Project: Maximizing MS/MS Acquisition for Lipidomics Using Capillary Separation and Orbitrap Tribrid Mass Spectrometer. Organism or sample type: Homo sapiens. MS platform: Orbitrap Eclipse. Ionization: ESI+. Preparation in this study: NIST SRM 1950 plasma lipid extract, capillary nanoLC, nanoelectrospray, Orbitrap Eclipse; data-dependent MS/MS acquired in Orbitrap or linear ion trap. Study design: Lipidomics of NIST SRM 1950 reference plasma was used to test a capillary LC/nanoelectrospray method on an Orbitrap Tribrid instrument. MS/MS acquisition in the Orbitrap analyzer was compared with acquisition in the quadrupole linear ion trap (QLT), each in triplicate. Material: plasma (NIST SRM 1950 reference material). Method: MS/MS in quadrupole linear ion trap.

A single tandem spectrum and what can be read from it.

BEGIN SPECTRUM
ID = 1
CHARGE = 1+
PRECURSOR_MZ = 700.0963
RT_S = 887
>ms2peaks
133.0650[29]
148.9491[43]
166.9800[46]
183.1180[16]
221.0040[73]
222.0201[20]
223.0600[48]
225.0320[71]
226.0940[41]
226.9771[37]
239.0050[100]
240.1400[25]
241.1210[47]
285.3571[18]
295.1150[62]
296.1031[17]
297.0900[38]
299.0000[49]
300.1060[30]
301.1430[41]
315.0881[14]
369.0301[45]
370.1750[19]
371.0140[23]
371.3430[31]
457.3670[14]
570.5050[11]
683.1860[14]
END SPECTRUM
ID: C20H23FN7O20+ fits the precursor and fragments; [M+H]+ of C20H22FN7O20. Structure not assigned.
Peak formulas, by exact mass: 226.9771: C3H3N2O10+; 226.0940: C5H13FN5O4+; 183.1180: C11H16FO+
